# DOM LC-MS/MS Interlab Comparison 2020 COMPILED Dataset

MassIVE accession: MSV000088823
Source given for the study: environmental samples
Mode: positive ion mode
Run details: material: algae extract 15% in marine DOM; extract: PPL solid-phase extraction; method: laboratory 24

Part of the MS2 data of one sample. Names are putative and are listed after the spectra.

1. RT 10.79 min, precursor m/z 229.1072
| 81.0700 | 153 | = C6H9+
| 83.0855 | 166 | = C6H11+
| 89.0596 | 131 | = C4H9O2+
| 93.0699 | 135 | = C7H9+
| 95.0492 | 172 | = C6H7O+
| 95.0855 | 230 | = C7H11+
| 99.0441 | 144 | = C5H7O2+
| 105.0699 | 280 | = C8H9+
| 107.0856 | 194 | = C8H11+
| 109.0649 | 596 | = C7H9O+
| 111.0441 | 249 | = C6H7O2+
| 113.0597 | 165 | = C6H9O2+
| 119.0856 | 148 | = C9H11+
| 123.0804 | 611 | = C8H11O+
| 127.0752 | 141 | = C7H11O2+
| 129.0546 | 147 | = C6H9O3+
| 133.0648 | 280 | = C9H9O+ (C2H8O4 lost)
| 135.0806 | 142 | = C9H11O+ (C2H6O4 lost)
| 137.0598 | 331 | = C8H9O2+ (C3H8O3 lost)
| 141.0548 | 233 | = C7H9O3+ (C4H8O2 lost)
| 141.0911 | 301 | = C8H13O2+ (C3H4O3 lost)
| 151.0755 | 905 | = C9H11O2+ (C2H6O3 lost)
| 155.0339 | 138 | = C7H7O4+ (C4H10O lost)
| 155.0703 | 358 | = C8H11O3+ (C3H6O2 lost)
| 161.0597 | 173 | = C10H9O2+ (CH8O3 lost)
| 165.0911 | 461 | = C10H13O2+ (CH2O2 + H2O lost)
| 169.0495 | 387 | = C8H9O4+ (C3H8O lost)
| 169.0860 | 999 | = C9H13O3+ (C2H4O2 lost)
| 179.0703 | 717 | = C10H11O3+ (CH6O2 lost)
| 183.1018 | 541 | = C10H15O3+ (CH2O2 lost)
| 193.0861 | 245 | = C11H13O3+ (2 H2O lost)
| 197.0446 | 152 |
| 197.0810 | 382 | = C10H13O4+ (CH4O lost)
| 201.0913 | 216 |
| 211.0967 | 622 | = C11H15O4+ (H2O lost)
| 229.1073 | 280 | = C11H17O5+ precursor
2. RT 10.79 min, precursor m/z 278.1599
| 85.0283 | 98 | = C4H5O2+
| 95.0853 | 63 | = C7H11+
| 107.0856 | 53 | = C8H11+
| 109.0647 | 93 | = C7H9O+
| 117.0546 | 999 | = C5H9O3+
| 119.0854 | 73 | = C9H11+
| 123.0805 | 566 | = C8H11O+
| 141.0908 | 54 | = C8H13O2+
| 155.1067 | 283 | = C9H15O2+
| 165.0909 | 65 | = C10H13O2+
| 169.0862 | 478 | = C9H13O3+
| 175.0750 | 113 | = C11H11O2+
| 183.1014 | 185 | = C10H15O3+ (C2H9NO3 lost)
| 190.0861 | 49 | = C11H12NO2+ (CH12O4 lost)
| 193.0860 | 52 | = C11H13O3+ (CH11NO3 lost)
| 197.1174 | 784 | = C11H17O3+ (CH7NO3 lost)
| 200.0701 | 51 |
| 204.1017 | 86 |
| 211.0957 | 71 | = C11H15O4+ (CH9NO2 lost)
| 215.0910 | 114 | = C10H15O5+ (C2H9NO lost)
| 218.0447 | 60 |
| 218.0804 | 144 |
| 218.1172 | 96 |
| 225.1118 | 75 | = C12H17O4+ (2 H2O + NH3 lost)
| 232.0963 | 128 |
| 232.1327 | 65 |
| 236.1722 | 85 |
| 243.1229 | 296 | = C12H19O5+ (H2O + NH3 lost)
| 246.0750 | 135 |
| 246.1120 | 124 |
| 250.1065 | 74 |
| 260.0550 | 70 |
| 260.0904 | 169 |
| 260.1266 | 166 |
| 260.1638 | 107 |
| 261.1322 | 98 |
3. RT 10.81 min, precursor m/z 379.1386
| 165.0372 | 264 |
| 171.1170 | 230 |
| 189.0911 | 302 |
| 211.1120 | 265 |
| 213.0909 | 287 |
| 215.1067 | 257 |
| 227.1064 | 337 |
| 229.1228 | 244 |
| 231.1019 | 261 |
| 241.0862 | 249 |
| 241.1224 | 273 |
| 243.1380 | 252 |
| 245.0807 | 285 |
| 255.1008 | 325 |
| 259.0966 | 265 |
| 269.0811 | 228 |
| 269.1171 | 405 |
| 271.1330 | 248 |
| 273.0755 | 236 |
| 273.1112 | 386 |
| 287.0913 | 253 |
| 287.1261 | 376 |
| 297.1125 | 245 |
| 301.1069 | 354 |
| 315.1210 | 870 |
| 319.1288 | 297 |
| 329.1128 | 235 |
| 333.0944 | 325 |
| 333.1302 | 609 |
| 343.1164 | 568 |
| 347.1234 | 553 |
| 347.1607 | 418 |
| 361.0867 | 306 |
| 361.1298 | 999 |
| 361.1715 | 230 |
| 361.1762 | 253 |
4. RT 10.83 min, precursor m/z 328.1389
| 70.0653 | 131 | = C4H8N+
| 98.9842 | 248 |
| 117.0546 | 140 | = C5H9O3+
| 165.0911 | 98 | = C10H13O2+
| 189.0908 | 107 | = C12H13O2+
| 203.1066 | 96 | = C13H15O2+
| 204.1015 | 118 | = C12H14NO2+
| 205.0860 | 127 | = C12H13O3+
| 207.1016 | 104 | = C12H15O3+
| 221.1175 | 108 | = C13H17O3+
| 222.1130 | 159 | = C12H16NO3+
| 232.0964 | 115 | = C13H14NO3+ (C2H8O4 lost)
| 233.0801 | 108 | = C13H13O4+ (C2H9NO3 lost)
| 236.0920 | 158 | = C12H14NO4+ (C3H8O3 lost)
| 247.0967 | 165 | = C14H15O4+ (CH7NO3 lost)
| 250.1077 | 231 | = C13H16NO4+ (C2H6O3 lost)
| 254.1028 | 154 | = C12H16NO5+ (C3H6O2 lost)
| 264.1227 | 111 | = C14H18NO4+ (CH2O2 + H2O lost)
| 265.1079 | 172 | = C14H17O5+ (CH5NO2 lost)
| 268.1185 | 201 | = C13H18NO5+ (C2H4O2 lost)
| 275.0922 | 98 | = C15H15O5+ (2 H2O + NH3 lost)
| 275.1288 | 142 |
| 278.0665 | 114 |
| 278.1019 | 262 | = C14H16NO5+ (CH6O2 lost)
| 282.1340 | 192 | = C14H20NO5+ (CH2O2 lost)
| 292.1177 | 141 | = C15H18NO5+ (2 H2O lost)
| 293.1014 | 315 | = C15H17O6+ (H2O + NH3 lost)
| 293.1389 | 166 |
| 296.1134 | 465 | = C14H18NO6+ (CH4O lost)
| 310.0934 | 114 |
| 310.1281 | 608 | = C15H20NO6+ (H2O lost)
| 310.1653 | 131 |
| 310.2015 | 143 |
| 311.1125 | 258 | = C15H19O7+ (NH3 lost)
| 311.1494 | 175 |
| 328.1376 | 999 | = C15H22NO7+ precursor
5. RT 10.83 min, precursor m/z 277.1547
| 70.0652 | 82 | = C4H8N+
| 120.0808 | 329 | = C8H10N+
| 130.0863 | 999 | = C6H12NO2+
| 231.1015 | 23 |
| 235.1694 | 28 |
| 243.1016 | 42 |
| 260.1284 | 21 |
| 277.1549 | 317 | = C15H21N2O3+ precursor
6. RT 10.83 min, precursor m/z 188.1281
| 57.0338 | 30 |
| 69.0700 | 45 | = C5H9+
| 79.0543 | 31 |
| 81.0698 | 21 |
| 83.0855 | 71 | = C6H11+
| 86.0600 | 22 |
| 93.0699 | 58 | = C7H9+ (C2H9NO3 lost)
| 95.0491 | 31 |
| 97.0649 | 58 | = C6H9O+ (C3H9NO2 lost)
| 107.0856 | 146 | = C8H11+ (CH7NO3 lost)
| 109.1011 | 29 |
| 110.0681 | 25 |
| 110.1045 | 26 |
| 111.0439 | 22 |
| 111.0804 | 553 | = C7H11O+ (C2H7NO2 lost)
| 114.0914 | 34 |
| 114.1278 | 30 |
| 124.0839 | 42 |
| 125.0961 | 477 | = C8H13O+ (CH5NO2 lost)
| 127.0753 | 22 |
| 128.0706 | 103 |
| 128.0786 | 63 |
| 135.0804 | 84 | = C9H11O+ (2 H2O + NH3 lost)
| 142.0942 | 23 |
| 153.0910 | 999 | = C9H13O2+ (H2O + NH3 lost)
| 156.0655 | 33 |
| 156.0737 | 24 |
| 156.1019 | 49 | = C8H14NO2+ (CH4O lost)
| 156.1382 | 36 |
| 160.0759 | 40 |
| 170.1177 | 23 |
| 171.1016 | 607 | = C9H15O3+ (NH3 lost)
| 171.1379 | 24 |
7. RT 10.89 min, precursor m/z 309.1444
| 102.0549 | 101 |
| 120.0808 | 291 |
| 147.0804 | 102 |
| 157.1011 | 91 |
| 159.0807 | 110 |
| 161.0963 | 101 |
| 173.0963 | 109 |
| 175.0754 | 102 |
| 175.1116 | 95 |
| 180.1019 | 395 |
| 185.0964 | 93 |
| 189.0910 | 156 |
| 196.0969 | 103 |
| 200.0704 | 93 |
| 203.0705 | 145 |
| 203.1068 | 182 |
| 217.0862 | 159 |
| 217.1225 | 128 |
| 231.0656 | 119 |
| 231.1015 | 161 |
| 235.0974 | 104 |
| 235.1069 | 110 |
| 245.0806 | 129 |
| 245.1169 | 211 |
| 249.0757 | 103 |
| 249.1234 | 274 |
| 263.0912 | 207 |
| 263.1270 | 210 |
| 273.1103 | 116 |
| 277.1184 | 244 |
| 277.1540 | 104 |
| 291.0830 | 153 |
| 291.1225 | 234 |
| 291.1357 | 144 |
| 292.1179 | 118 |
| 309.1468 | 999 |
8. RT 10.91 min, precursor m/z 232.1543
| 69.0700 | 113 | = C5H9+
| 87.0441 | 51 | = C4H7O2+
| 90.0550 | 28 |
| 96.0808 | 47 | = C6H10N+
| 97.0648 | 54 | = C6H9O+
| 114.0914 | 999 | = C6H12NO+
| 129.0910 | 216 | = C7H13O2+
| 146.1176 | 697 | = C7H16NO2+ (C4H6O2 lost)
| 155.0704 | 30 |
| 200.1282 | 221 | = C10H18NO3+ (CH4O lost)
| 214.1438 | 387 | = C11H20NO3+ (H2O lost)
| 215.0918 | 22 |
| 232.1546 | 501 | = C11H22NO4+ precursor
9. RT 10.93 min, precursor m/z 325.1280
| 157.1015 | 295 | = C12H13+
| 159.0805 | 317 | = C11H11O+
| 161.0963 | 334 | = C11H13O+
| 173.0960 | 478 | = C12H13O+
| 175.0755 | 333 | = C11H11O2+
| 177.0910 | 417 | = C11H13O2+
| 187.0758 | 350 | = C12H11O2+
| 189.0912 | 346 | = C12H13O2+
| 191.0704 | 302 | = C11H11O3+
| 191.1070 | 406 | = C12H15O2+
| 201.0910 | 546 | = C13H13O2+
| 203.0705 | 312 | = C12H11O3+
| 203.1068 | 309 | = C13H15O2+
| 205.0863 | 402 | = C12H13O3+
| 205.1222 | 305 | = C13H17O2+
| 215.1068 | 530 | = C14H15O2+
| 217.1221 | 346 | = C14H17O2+
| 219.0653 | 415 | = C12H11O4+
| 219.1018 | 682 | = C13H15O3+
| 233.0812 | 447 | = C13H13O4+ (C3H8O3 lost)
| 233.1174 | 596 | = C14H17O3+ (C2H4O4 lost)
| 243.1016 | 414 | = C15H15O3+ (CH6O4 lost)
| 247.0964 | 495 | = C14H15O4+ (C2H6O3 lost)
| 261.0758 | 324 | = C14H13O5+ (C2H8O2 lost)
| 261.1118 | 999 | = C15H17O4+ (CH2O2 + H2O lost)
| 265.1048 | 286 |
| 279.0866 | 412 | = C14H15O6+ (C2H6O lost)
| 279.1227 | 889 | = C15H19O5+ (CH2O2 lost)
| 280.1178 | 326 |
| 289.1066 | 838 | = C16H17O5+ (2 H2O lost)
| 293.1150 | 757 |
| 307.0807 | 360 |
| 307.1176 | 992 | = C16H19O6+ (H2O lost)
| 307.1322 | 501 |
| 308.1125 | 400 |
| 325.1255 | 499 | = C16H21O7+ precursor
10. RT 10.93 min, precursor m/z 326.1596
| 80.0495 | 52 | = C5H6N+
| 106.0651 | 64 | = C7H8N+
| 124.1122 | 60 | = C8H14N+
| 140.0705 | 49 | = C7H10NO2+
| 161.0961 | 74 | = C11H13O+
| 166.0864 | 247 | = C9H12NO2+
| 174.1277 | 50 | = C12H16N+
| 202.1227 | 322 | = C13H16NO+
| 203.1067 | 81 | = C13H15O2+
| 206.1177 | 99 | = C12H16NO2+
| 212.0918 | 298 | = C10H14NO4+
| 217.1225 | 66 | = C14H17O2+
| 220.0963 | 61 | = C12H14NO3+
| 220.1336 | 77 | = C13H18NO2+
| 230.1178 | 125 | = C14H16NO2+ (C2H8O4 lost)
| 234.1106 | 51 |
| 235.1328 | 52 | = C14H19O3+ (C2H5NO3 lost)
| 248.0911 | 95 | = C13H14NO4+ (C3H10O2 lost)
| 248.1283 | 116 | = C14H18NO3+ (C2H6O3 lost)
| 262.1056 | 55 |
| 262.1439 | 426 | = C15H20NO3+ (CH2O2 + H2O lost)
| 266.1026 | 110 | = C13H16NO5+ (C3H8O lost)
| 276.0863 | 84 |
| 276.1231 | 118 | = C15H18NO4+ (CH6O2 lost)
| 280.1176 | 104 | = C14H18NO5+ (C2H6O lost)
| 280.1545 | 604 | = C15H22NO4+ (CH2O2 lost)
| 290.1016 | 71 |
| 290.1381 | 51 | = C16H20NO4+ (2 H2O lost)
| 294.0973 | 152 |
| 294.1311 | 61 |
| 308.1127 | 233 |
| 308.1488 | 383 | = C16H22NO5+ (H2O lost)
| 308.1848 | 52 |
| 308.2214 | 48 |
| 309.1320 | 58 |
| 326.1589 | 999 | = C16H24NO6+ precursor
11. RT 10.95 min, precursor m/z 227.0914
| 83.0855 | 154 | = C6H11+
| 93.0700 | 201 | = C7H9+
| 95.0492 | 391 | = C6H7O+
| 99.0443 | 148 | = C5H7O2+
| 107.0492 | 153 | = C7H7O+
| 107.0855 | 222 | = C8H11+
| 109.0647 | 182 | = C7H9O+
| 111.0442 | 188 | = C6H7O2+
| 111.0805 | 152 | = C7H11O+
| 121.0648 | 384 | = C8H9O+
| 121.1013 | 221 | = C9H13+
| 123.0803 | 206 | = C8H11O+
| 125.0597 | 265 | = C7H9O2+
| 135.0439 | 148 | = C8H7O2+ (C3H8O3 lost)
| 135.0804 | 218 | = C9H11O+ (C2H4O4 lost)
| 135.1169 | 166 |
| 139.0754 | 322 | = C8H11O2+ (C3H4O3 lost)
| 149.0598 | 419 | = C9H9O2+ (C2H6O3 lost)
| 149.0962 | 274 | = C10H13O+ (CH2O4 lost)
| 149.1329 | 165 |
| 151.0754 | 596 | = C9H11O2+ (C2H4O3 lost)
| 153.0546 | 325 | = C8H9O3+ (C3H6O2 lost)
| 153.0911 | 166 | = C9H13O2+ (C2H2O3 lost)
| 163.0755 | 278 | = C10H11O2+ (CH2O2 + H2O lost)
| 163.1118 | 152 |
| 167.0703 | 999 | = C9H11O3+ (C2H4O2 lost)
| 167.1068 | 145 |
| 169.0859 | 166 | = C9H13O3+ (C2H2O2 lost)
| 177.0547 | 183 | = C10H9O3+ (CH6O2 lost)
| 181.0860 | 632 | = C10H13O3+ (CH2O2 lost)
| 191.1067 | 261 |
| 195.0654 | 610 | = C10H11O4+ (CH4O lost)
| 209.0814 | 428 | = C11H13O4+ (H2O lost)
| 209.1174 | 398 |
| 209.1537 | 167 |
| 227.0912 | 896 | = C11H15O5+ precursor
12. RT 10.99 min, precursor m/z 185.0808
| 55.0545 | 58 | = C4H7+
| 57.0702 | 49 | = C4H9+
| 69.0700 | 167 | = C5H9+
| 71.0492 | 50 | = C4H7O+
| 79.0543 | 405 | = C6H7+
| 81.0699 | 159 | = C6H9+
| 83.0492 | 75 | = C5H7O+
| 83.0855 | 144 | = C6H11+
| 93.0699 | 106 | = C7H9+ (C2H4O4 lost)
| 95.0492 | 46 | = C6H7O+ (C3H6O3 lost)
| 95.0856 | 83 | = C7H11+ (C2H2O4 lost)
| 97.0649 | 276 | = C6H9O+ (C3H4O3 lost)
| 97.1012 | 100 | = C7H13+ (C2O4 lost)
| 107.0491 | 587 | = C7H7O+ (C2H6O3 lost)
| 107.0856 | 203 | = C8H11+ (CH2O4 lost)
| 109.0648 | 287 | = C7H9O+ (C2H4O3 lost)
| 109.1013 | 64 |
| 111.0440 | 191 | = C6H7O2+ (C3H6O2 lost)
| 111.0805 | 109 | = C7H11O+ (C2H2O3 lost)
| 121.0648 | 63 | = C8H9O+ (CH2O2 + H2O lost)
| 121.1012 | 207 |
| 123.0805 | 56 | = C8H11O+ (CH2O3 lost)
| 123.1168 | 90 |
| 125.0598 | 729 | = C7H9O2+ (C2H4O2 lost)
| 125.0961 | 102 |
| 135.0441 | 579 | = C8H7O2+ (CH6O2 lost)
| 139.0754 | 255 | = C8H11O2+ (CH2O2 lost)
| 139.1119 | 186 |
| 149.0962 | 159 |
| 149.1326 | 123 |
| 153.0547 | 999 | = C8H9O3+ (CH4O lost)
| 167.0703 | 397 | = C9H11O3+ (H2O lost)
| 167.1067 | 335 |
| 167.1430 | 92 |
| 171.0652 | 225 | = C8H11O4+ (CH2 lost)
| 185.0809 | 205 | = C9H13O4+ precursor

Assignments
1 (229.1072): C11H17O5+; most likely C11H16O5 as [M+H]+. No structure assigned.
2 (278.1599): C12H24NO6+; most likely C12H20O6 as [M+NH4]+. No structure assigned.
3 (379.1386): Not annotated.
4 (328.1389): C15H22NO7+; most likely C15H21NO7 as [M+H]+. No structure assigned.
5 (277.1547): Composition C15H21N2O3+; not identified further.
6 (188.1281): Composition C9H18NO3+; not identified further.
7 (309.1444): Unknown.
8 (232.1543): Composition C11H22NO4+; not identified further. Class: Fatty Acyls.
9 (325.1280): C16H21O7+; most likely C16H20O7 as [M+H]+. No structure assigned.
10 (326.1596): C16H24NO6+; most likely C16H23NO6 as [M+H]+. No structure assigned. Class: Carboxylic acids and derivatives.
Candidates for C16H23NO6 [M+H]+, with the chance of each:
  9% COC(=O)CC1C(C(C)=CC=CC(C)C(=O)O)CNC1C(=O)O (in silico)
  6% CC(=CC=CC(C)(C)C(=O)O)C1CNC(C(=O)O)C1CC(=O)O
  3% COC(=O)C(C)C=CC=C(C)C1CNC(C(=O)O)C1CC(=O)O (in silico)
  82% none of these
11 (227.0914): Composition C11H15O5+; not identified further.
12 (185.0808): Composition C9H13O4+; not identified further.
